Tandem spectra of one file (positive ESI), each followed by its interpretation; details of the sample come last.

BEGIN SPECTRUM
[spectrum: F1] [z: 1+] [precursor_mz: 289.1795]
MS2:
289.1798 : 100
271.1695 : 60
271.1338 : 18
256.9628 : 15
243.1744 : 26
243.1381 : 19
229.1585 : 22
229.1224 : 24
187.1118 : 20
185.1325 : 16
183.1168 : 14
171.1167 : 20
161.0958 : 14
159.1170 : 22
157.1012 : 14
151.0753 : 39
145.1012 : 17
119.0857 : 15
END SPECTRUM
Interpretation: Composition C18H25O3+; not identified further. (p = 1.00). Elutes at 8.7 min.
Peaks: 289.1798: C18H25O3+ (precursor) | 271.1695: C18H23O2+ (loss of H2O) | 243.1744: C17H23O+ (loss of CH2O2) | 243.1381: C16H19O2+ (loss of C2H6O) | 229.1585: C16H21O+ (loss of C2H4O2) | 229.1224: C15H17O2+ (loss of C3H8O) | 187.1118: C13H15O+ | 185.1325: C14H17+ | 183.1168: C14H15+ | 171.1167: C13H15+ | 161.0958: C11H13O+ | 159.1170: C12H15+ | 157.1012: C12H13+ | 151.0753: C9H11O2+ | 145.1012: C11H13+ | 119.0857: C9H11+

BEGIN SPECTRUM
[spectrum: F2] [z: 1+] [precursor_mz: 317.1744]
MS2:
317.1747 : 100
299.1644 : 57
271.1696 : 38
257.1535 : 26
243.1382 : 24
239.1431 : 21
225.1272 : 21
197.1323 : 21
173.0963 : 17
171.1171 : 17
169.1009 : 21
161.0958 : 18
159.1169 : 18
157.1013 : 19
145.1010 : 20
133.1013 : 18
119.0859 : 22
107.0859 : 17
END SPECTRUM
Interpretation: Composition C19H25O4+; not identified further. (p = 1.00). Elutes at 8.7 min.
Peaks: 317.1747: C19H25O4+ (precursor) | 299.1644: C19H23O3+ (loss of H2O) | 271.1696: C18H23O2+ (loss of CH2O2) | 257.1535: C17H21O2+ (loss of C2H4O2) | 243.1382: C16H19O2+ (loss of C3H6O2) | 239.1431: C17H19O+ (loss of C2H6O3) | 225.1272: C16H17O+ (loss of C3H8O3) | 197.1323: C15H17+ | 173.0963: C12H13O+ | 171.1171: C13H15+ | 169.1009: C13H13+ | 161.0958: C11H13O+ | 159.1169: C12H15+ | 157.1013: C12H13+ | 145.1010: C11H13+ | 133.1013: C10H13+ | 119.0859: C9H11+ | 107.0859: C8H11+

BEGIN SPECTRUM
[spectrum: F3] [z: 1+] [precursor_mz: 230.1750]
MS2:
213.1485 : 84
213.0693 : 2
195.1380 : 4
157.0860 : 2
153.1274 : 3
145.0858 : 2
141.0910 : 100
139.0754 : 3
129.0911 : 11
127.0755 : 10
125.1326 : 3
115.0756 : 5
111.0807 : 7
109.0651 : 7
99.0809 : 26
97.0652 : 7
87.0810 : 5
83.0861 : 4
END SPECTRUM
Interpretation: C12H24NO3+; most likely C12H20O3 as [M+NH4]+. No structure assigned. (p = 0.94). Elutes at 8.5 min.
Peaks: 213.1485: C12H21O3+ (loss of NH3) | 195.1380: C12H19O2+ (loss of H2O + NH3) | 141.0910: C8H13O2+ (loss of C4H11NO) | 129.0911: C7H13O2+ | 127.0755: C7H11O2+ | 115.0756: C6H11O2+ | 111.0807: C7H11O+ | 109.0651: C7H9O+ | 99.0809: C6H11O+ | 97.0652: C6H9O+ | 87.0810: C5H11O+

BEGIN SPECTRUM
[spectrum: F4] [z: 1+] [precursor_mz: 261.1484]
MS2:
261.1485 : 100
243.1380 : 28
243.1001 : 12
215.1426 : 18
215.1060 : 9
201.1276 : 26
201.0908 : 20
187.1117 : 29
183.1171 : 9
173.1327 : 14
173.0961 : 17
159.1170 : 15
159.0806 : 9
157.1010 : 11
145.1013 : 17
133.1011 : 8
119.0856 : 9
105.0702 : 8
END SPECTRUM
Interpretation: Composition C16H21O3+; not identified further. (p = 1.00). Elutes at 8.6 min.
Peaks: 261.1485: C16H21O3+ (precursor) | 243.1380: C16H19O2+ (loss of H2O) | 215.1426: C15H19O+ (loss of CH2O2) | 201.1276: C14H17O+ (loss of C2H4O2) | 201.0908: C13H13O2+ (loss of C3H8O) | 187.1117: C13H15O+ (loss of C3H6O2) | 183.1171: C14H15+ (loss of C2H6O3) | 173.1327: C13H17+ (loss of C3H4O3) | 173.0961: C12H13O+ (loss of C4H8O2) | 159.1170: C12H15+ | 159.0806: C11H11O+ | 157.1010: C12H13+ | 145.1013: C11H13+ | 133.1011: C10H13+ | 119.0856: C9H11+ | 105.0702: C8H9+

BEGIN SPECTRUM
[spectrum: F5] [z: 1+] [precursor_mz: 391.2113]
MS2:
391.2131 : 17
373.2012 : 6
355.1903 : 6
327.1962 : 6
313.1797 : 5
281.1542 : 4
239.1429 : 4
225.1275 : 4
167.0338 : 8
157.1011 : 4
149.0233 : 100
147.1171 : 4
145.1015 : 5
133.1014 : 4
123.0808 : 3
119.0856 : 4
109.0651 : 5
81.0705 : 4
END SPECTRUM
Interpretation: Composition C22H31O6+; not identified further. (p = 1.00). Elutes at 8.4 min.
Peaks: 391.2131: C22H31O6+ (precursor) | 373.2012: C22H29O5+ (loss of H2O) | 355.1903: C22H27O4+ (loss of 2 H2O) | 327.1962: C21H27O3+ (loss of CH2O2 + H2O) | 313.1797: C20H25O3+ (loss of C2H6O3) | 167.0338: C8H7O4+ | 149.0233: C8H5O3+ | 145.1015: C11H13+ | 133.1014: C10H13+ | 109.0651: C7H9O+ | 81.0705: C6H9+

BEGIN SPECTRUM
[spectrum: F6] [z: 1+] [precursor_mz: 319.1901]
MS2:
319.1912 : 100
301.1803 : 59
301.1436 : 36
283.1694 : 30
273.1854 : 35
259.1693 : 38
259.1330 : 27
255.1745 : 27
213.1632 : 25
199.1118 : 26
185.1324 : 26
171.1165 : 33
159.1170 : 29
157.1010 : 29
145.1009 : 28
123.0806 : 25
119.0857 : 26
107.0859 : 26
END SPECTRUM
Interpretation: Composition C19H27O4+; not identified further. (p = 1.00). Elutes at 8.4 min.
Peaks: 319.1912: C19H27O4+ (precursor) | 301.1803: C19H25O3+ (loss of H2O) | 283.1694: C19H23O2+ (loss of 2 H2O) | 273.1854: C18H25O2+ (loss of CH2O2) | 259.1693: C17H23O2+ (loss of C2H4O2) | 259.1330: C16H19O3+ (loss of C3H8O) | 255.1745: C18H23O+ (loss of CH2O2 + H2O) | 199.1118: C14H15O+ | 185.1324: C14H17+ | 171.1165: C13H15+ | 159.1170: C12H15+ | 157.1010: C12H13+ | 145.1009: C11H13+ | 123.0806: C8H11O+ | 119.0857: C9H11+ | 107.0859: C8H11+

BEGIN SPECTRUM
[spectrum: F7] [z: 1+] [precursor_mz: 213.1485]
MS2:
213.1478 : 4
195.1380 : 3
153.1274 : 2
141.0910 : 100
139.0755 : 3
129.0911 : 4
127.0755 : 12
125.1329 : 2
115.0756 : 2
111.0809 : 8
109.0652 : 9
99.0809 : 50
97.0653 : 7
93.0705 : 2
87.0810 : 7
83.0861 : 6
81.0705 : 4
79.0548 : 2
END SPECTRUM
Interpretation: Composition C12H21O3+; not identified further. (p = 1.00). Elutes at 8.5 min.
Peaks: 213.1478: C12H21O3+ (precursor) | 141.0910: C8H13O2+ (loss of C4H8O) | 127.0755: C7H11O2+ (loss of C5H10O) | 111.0809: C7H11O+ | 109.0652: C7H9O+ | 99.0809: C6H11O+ | 97.0653: C6H9O+ | 87.0810: C5H11O+ | 83.0861: C6H11+ | 81.0705: C6H9+

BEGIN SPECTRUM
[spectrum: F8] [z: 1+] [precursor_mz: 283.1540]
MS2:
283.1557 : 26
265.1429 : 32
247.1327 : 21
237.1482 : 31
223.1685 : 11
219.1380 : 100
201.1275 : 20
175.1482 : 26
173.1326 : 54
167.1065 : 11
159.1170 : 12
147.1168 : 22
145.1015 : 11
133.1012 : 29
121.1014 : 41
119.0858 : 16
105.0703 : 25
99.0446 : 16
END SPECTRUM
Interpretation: Composition C15H23O5+; not identified further. (p = 1.00). Elutes at 8.4 min.
Peaks: 283.1557: C15H23O5+ (precursor) | 247.1327: C15H19O3+ (loss of 2 H2O) | 237.1482: C14H21O3+ (loss of CH2O2) | 219.1380: C14H19O2+ (loss of CH2O2 + H2O) | 201.1275: C14H17O+ (loss of CH6O4) | 175.1482: C13H19+ | 173.1326: C13H17+ | 167.1065: C10H15O2+ | 159.1170: C12H15+ | 147.1168: C11H15+ | 145.1015: C11H13+ | 133.1012: C10H13+ | 121.1014: C9H13+ | 119.0858: C9H11+ | 105.0703: C8H9+ | 99.0446: C5H7O2+

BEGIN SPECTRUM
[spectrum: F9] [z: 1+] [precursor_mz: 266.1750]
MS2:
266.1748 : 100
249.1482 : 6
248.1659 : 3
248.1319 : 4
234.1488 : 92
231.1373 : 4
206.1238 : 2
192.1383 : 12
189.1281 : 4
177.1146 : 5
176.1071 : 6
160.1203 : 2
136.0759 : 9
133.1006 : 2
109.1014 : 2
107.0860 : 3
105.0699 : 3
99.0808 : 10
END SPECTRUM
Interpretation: Composition C15H24NO3+; not identified further. (p = 1.00). Elutes at 8.5 min.
Peaks: 266.1748: C15H24NO3+ (precursor) | 249.1482: C15H21O3+ (loss of NH3) | 234.1488: C14H20NO2+ (loss of CH4O) | 192.1383: C12H18NO+ (loss of C3H6O2) | 176.1071: C11H14NO+ (loss of C4H10O2) | 136.0759: C8H10NO+ | 99.0808: C6H11O+

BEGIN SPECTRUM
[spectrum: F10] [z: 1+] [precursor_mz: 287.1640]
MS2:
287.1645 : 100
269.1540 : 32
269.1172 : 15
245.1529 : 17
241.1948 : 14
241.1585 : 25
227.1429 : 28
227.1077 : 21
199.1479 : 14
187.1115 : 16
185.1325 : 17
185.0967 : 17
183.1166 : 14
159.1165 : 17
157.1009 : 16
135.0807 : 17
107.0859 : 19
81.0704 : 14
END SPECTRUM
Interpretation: Composition C18H23O3+; not identified further. (p = 1.00). Elutes at 8.5 min.
Peaks: 287.1645: C18H23O3+ (precursor) | 269.1540: C18H21O2+ (loss of H2O) | 241.1585: C17H21O+ (loss of CH2O2) | 227.1429: C16H19O+ (loss of C2H4O2) | 227.1077: C15H15O2+ (loss of C3H8O) | 199.1479: C15H19+ (loss of C3H4O3) | 187.1115: C13H15O+ | 185.1325: C14H17+ | 185.0967: C13H13O+ | 183.1166: C14H15+ | 159.1165: C12H15+ | 157.1009: C12H13+ | 135.0807: C9H11O+ | 107.0859: C8H11+ | 81.0704: C6H9+

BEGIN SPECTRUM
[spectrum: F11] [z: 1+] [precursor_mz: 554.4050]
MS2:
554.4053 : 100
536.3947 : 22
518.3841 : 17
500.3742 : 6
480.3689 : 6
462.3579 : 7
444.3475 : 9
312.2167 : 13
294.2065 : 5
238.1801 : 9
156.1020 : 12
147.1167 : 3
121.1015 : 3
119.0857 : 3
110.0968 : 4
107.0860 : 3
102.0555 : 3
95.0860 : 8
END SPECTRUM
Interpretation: Composition C31H56NO7+; not identified further. (p = 0.91). Elutes at 8.4 min.
Peaks: 554.4053: C31H56NO7+ (precursor) | 536.3947: C31H54NO6+ (loss of H2O) | 518.3841: C31H52NO5+ (loss of 2 H2O) | 500.3742: C31H50NO4+ (loss of 3 H2O) | 480.3689: C28H50NO5+ (loss of C3H6O2) | 462.3579: C28H48NO4+ (loss of C3H8O3) | 444.3475: C28H46NO3+ | 312.2167: C17H30NO4+ | 294.2065: C17H28NO3+ | 238.1801: C14H24NO2+ | 156.1020: C8H14NO2+ | 147.1167: C11H15+ | 121.1015: C9H13+ | 119.0857: C9H11+ | 110.0968: C7H12N+ | 107.0860: C8H11+ | 102.0555: C4H8NO2+ | 95.0860: C7H11+

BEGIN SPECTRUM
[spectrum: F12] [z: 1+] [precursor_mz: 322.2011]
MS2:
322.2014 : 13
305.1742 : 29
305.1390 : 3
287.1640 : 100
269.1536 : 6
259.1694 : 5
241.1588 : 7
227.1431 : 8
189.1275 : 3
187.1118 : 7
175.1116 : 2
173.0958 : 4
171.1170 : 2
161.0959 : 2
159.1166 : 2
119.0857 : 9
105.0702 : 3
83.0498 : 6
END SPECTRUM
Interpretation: Level 3: related to the [M+NH4]+ ion of Psilostachyin B, C=C1C(=O)OC2C1CCC(C)=C1CCC(=O)OC12C, with +C3H6 (+42.0470 Da). 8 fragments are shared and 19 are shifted. Ion C18H28NO4+, neutral C18H24O4. Treat the relationship as a lead only. Elutes at 8.4 min.
Peaks: 322.2014: C18H28NO4+ (precursor) | 287.1640: C18H23O3+ (loss of H2O + NH3) | 269.1536: C18H21O2+ (loss of 2 H2O + NH3) | 259.1694: C17H23O2+ (loss of CH5NO2) | 241.1588: C17H21O+ (loss of CH7NO3) | 227.1431: C16H19O+ (loss of C2H9NO3) | 189.1275: C13H17O+ | 187.1118: C13H15O+ | 175.1116: C12H15O+ | 171.1170: C13H15+ | 161.0959: C11H13O+ | 159.1166: C12H15+ | 119.0857: C9H11+ | 105.0702: C8H9+

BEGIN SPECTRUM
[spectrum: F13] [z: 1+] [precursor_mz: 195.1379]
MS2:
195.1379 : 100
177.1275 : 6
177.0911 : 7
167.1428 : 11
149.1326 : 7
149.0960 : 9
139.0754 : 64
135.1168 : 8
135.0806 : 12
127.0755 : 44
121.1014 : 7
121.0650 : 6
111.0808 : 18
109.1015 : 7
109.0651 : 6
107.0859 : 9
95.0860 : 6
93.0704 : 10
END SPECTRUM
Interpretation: Composition C12H19O2+; not identified further. (p = 1.00). Elutes at 8.7 min.
Peaks: 195.1379: C12H19O2+ (precursor) | 177.1275: C12H17O+ (loss of H2O) | 167.1428: C11H19O+ (loss of CO) | 149.1326: C11H17+ (loss of CH2O2) | 149.0960: C10H13O+ (loss of C2H6O) | 139.0754: C8H11O2+ (loss of C4H8) | 135.1168: C10H15+ (loss of C2H4O2) | 135.0806: C9H11O+ (loss of C3H8O) | 127.0755: C7H11O2+ (loss of C5H8) | 121.1014: C9H13+ (loss of C3H6O2) | 121.0650: C8H9O+ (loss of C4H10O) | 111.0808: C7H11O+ (loss of C5H8O) | 109.1015: C8H13+ (loss of C4H6O2) | 109.0651: C7H9O+ (loss of C5H10O) | 107.0859: C8H11+ (loss of C4H8O2) | 95.0860: C7H11+ | 93.0704: C7H9+

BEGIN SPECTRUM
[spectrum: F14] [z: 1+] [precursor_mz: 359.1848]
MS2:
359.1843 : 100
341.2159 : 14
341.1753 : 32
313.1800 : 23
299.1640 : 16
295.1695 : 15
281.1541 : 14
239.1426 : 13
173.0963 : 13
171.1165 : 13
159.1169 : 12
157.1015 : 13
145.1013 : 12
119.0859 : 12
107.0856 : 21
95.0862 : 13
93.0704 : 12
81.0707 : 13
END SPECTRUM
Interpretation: Composition C21H27O5+; not identified further. (p = 1.00). Elutes at 8.5 min.
Peaks: 359.1843: C21H27O5+ (precursor) | 341.1753: C21H25O4+ (loss of H2O) | 313.1800: C20H25O3+ (loss of CH2O2) | 299.1640: C19H23O3+ (loss of C2H4O2) | 295.1695: C20H23O2+ (loss of CH2O2 + H2O) | 281.1541: C19H21O2+ (loss of C2H6O3) | 239.1426: C17H19O+ | 173.0963: C12H13O+ | 171.1165: C13H15+ | 159.1169: C12H15+ | 157.1015: C12H13+ | 145.1013: C11H13+ | 119.0859: C9H11+ | 107.0856: C8H11+ | 95.0862: C7H11+ | 93.0704: C7H9+ | 81.0707: C6H9+

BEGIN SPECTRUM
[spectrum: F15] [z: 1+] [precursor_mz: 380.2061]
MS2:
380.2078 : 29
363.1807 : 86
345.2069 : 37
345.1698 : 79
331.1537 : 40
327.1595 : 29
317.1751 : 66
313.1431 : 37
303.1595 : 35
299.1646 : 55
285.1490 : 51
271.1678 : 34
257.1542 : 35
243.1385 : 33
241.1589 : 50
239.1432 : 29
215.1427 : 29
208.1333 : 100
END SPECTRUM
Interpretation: Composition C20H30NO6+; not identified further. (p = 1.00). Elutes at 8.5 min.
Peaks: 380.2078: C20H30NO6+ (precursor) | 363.1807: C20H27O6+ (loss of NH3) | 345.1698: C20H25O5+ (loss of H2O + NH3) | 327.1595: C20H23O4+ (loss of 2 H2O + NH3) | 317.1751: C19H25O4+ (loss of CH5NO2) | 303.1595: C18H23O4+ (loss of C2H7NO2) | 299.1646: C19H23O3+ (loss of CH7NO3) | 285.1490: C18H21O3+ (loss of C2H9NO3) | 257.1542: C17H21O2+ | 243.1385: C16H19O2+ | 241.1589: C17H21O+ | 239.1432: C17H19O+ | 215.1427: C15H19O+ | 208.1333: C12H18NO2+

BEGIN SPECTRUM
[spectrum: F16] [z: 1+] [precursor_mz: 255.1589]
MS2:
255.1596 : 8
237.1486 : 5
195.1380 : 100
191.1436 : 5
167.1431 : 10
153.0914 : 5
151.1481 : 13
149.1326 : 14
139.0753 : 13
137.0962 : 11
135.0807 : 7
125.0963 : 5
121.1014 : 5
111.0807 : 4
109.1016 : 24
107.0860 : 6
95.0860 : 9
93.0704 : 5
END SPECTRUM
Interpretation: C14H23O4+; most likely C14H22O4 as [M+H]+. No structure assigned. (p = 0.89). Elutes at 8.4 min.
Peaks: 255.1596: C14H23O4+ (precursor) | 237.1486: C14H21O3+ (loss of H2O) | 195.1380: C12H19O2+ (loss of C2H4O2) | 191.1436: C13H19O+ (loss of CH2O2 + H2O) | 167.1431: C11H19O+ (loss of C3H4O3) | 153.0914: C9H13O2+ | 151.1481: C11H19+ | 149.1326: C11H17+ | 139.0753: C8H11O2+ | 137.0962: C9H13O+ | 135.0807: C9H11O+ | 125.0963: C8H13O+ | 121.1014: C9H13+ | 111.0807: C7H11O+ | 109.1016: C8H13+ | 107.0860: C8H11+ | 95.0860: C7H11+ | 93.0704: C7H9+

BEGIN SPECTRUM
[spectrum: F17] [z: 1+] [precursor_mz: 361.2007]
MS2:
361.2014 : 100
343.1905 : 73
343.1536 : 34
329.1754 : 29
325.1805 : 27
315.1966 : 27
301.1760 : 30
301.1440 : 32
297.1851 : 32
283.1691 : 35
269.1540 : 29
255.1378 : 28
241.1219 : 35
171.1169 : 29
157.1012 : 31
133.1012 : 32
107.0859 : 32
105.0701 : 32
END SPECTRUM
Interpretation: Composition C21H29O5+; not identified further. (p = 1.00). Elutes at 8.4 min.
Peaks: 361.2014: C21H29O5+ (precursor) | 343.1905: C21H27O4+ (loss of H2O) | 329.1754: C20H25O4+ (loss of CH4O) | 325.1805: C21H25O3+ (loss of 2 H2O) | 315.1966: C20H27O3+ (loss of CH2O2) | 301.1440: C18H21O4+ (loss of C3H8O) | 297.1851: C20H25O2+ (loss of CH2O2 + H2O) | 283.1691: C19H23O2+ (loss of C2H6O3) | 269.1540: C18H21O2+ (loss of C3H8O3) | 255.1378: C17H19O2+ | 241.1219: C16H17O2+ | 171.1169: C13H15+ | 157.1012: C12H13+ | 133.1012: C10H13+ | 107.0859: C8H11+ | 105.0701: C8H9+
Candidates, with the chance of each: COC1CC(C)C2CC3OC(=O)CC4C(C)=CC(=O)C(C2(C)C1=O)C34C as [M+H]+, p=0.06 | 11-Dihydro-12-norneoquassin, COC1=CC(C)C2CC3OC(O)CC4C(C)C(=O)C(O)C(C2(C)C1=O)C34C as [M+H-H2O]+, p=0.04 | other, p=0.90

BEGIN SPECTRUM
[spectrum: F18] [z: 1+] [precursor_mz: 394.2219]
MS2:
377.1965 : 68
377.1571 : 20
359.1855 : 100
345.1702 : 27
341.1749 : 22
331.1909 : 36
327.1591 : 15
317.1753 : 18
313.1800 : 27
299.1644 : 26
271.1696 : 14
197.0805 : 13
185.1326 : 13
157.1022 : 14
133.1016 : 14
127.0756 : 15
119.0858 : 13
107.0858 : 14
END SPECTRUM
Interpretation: C21H32NO6+; most likely C21H28O6 as [M+NH4]+. No structure assigned. (p = 0.95). Elutes at 8.6 min.
Peaks: 377.1965: C21H29O6+ (loss of NH3) | 359.1855: C21H27O5+ (loss of H2O + NH3) | 345.1702: C20H25O5+ (loss of CH7NO) | 341.1749: C21H25O4+ (loss of 2 H2O + NH3) | 331.1909: C20H27O4+ (loss of CH5NO2) | 327.1591: C20H23O4+ (loss of CH9NO2) | 317.1753: C19H25O4+ (loss of C2H7NO2) | 313.1800: C20H25O3+ (loss of CH7NO3) | 299.1644: C19H23O3+ (loss of C2H9NO3) | 271.1696: C18H23O2+ | 197.0805: C10H13O4+ | 185.1326: C14H17+ | 157.1022: C12H13+ | 133.1016: C10H13+ | 127.0756: C7H11O2+ | 119.0858: C9H11+ | 107.0858: C8H11+

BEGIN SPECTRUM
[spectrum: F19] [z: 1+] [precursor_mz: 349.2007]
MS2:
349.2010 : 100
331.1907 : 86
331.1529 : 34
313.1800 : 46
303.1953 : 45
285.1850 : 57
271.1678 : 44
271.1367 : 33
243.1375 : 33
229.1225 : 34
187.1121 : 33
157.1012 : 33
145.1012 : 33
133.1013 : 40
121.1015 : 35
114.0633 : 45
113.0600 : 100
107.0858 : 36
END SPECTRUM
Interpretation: C20H29O5+; most likely C20H28O5 as [M+H]+. No structure assigned. (p = 0.85). Elutes at 8.6 min.
Peaks: 349.2010: C20H29O5+ (precursor) | 331.1907: C20H27O4+ (loss of H2O) | 313.1800: C20H25O3+ (loss of 2 H2O) | 303.1953: C19H27O3+ (loss of CH2O2) | 285.1850: C19H25O2+ (loss of CH2O2 + H2O) | 243.1375: C16H19O2+ | 229.1225: C15H17O2+ | 187.1121: C13H15O+ | 157.1012: C12H13+ | 145.1012: C11H13+ | 133.1013: C10H13+ | 121.1015: C9H13+ | 113.0600: C6H9O2+ | 107.0858: C8H11+

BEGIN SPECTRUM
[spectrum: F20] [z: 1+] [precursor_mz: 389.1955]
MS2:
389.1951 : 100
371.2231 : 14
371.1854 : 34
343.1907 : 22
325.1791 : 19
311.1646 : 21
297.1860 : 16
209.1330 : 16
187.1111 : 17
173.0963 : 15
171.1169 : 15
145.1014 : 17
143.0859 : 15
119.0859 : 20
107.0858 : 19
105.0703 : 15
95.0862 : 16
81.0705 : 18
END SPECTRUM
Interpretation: Composition C22H29O6+; not identified further. (p = 1.00). Elutes at 8.5 min.
Peaks: 389.1951: C22H29O6+ (precursor) | 371.1854: C22H27O5+ (loss of H2O) | 343.1907: C21H27O4+ (loss of CH2O2) | 311.1646: C20H23O3+ (loss of C2H6O3) | 297.1860: C20H25O2+ (loss of C2H4O4) | 209.1330: C16H17+ | 173.0963: C12H13O+ | 171.1169: C13H15+ | 145.1014: C11H13+ | 143.0859: C11H11+ | 119.0859: C9H11+ | 107.0858: C8H11+ | 105.0703: C8H9+ | 95.0862: C7H11+ | 81.0705: C6H9+

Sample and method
Source given for the study: environmental samples
MS platform: Q Exactive
Preparation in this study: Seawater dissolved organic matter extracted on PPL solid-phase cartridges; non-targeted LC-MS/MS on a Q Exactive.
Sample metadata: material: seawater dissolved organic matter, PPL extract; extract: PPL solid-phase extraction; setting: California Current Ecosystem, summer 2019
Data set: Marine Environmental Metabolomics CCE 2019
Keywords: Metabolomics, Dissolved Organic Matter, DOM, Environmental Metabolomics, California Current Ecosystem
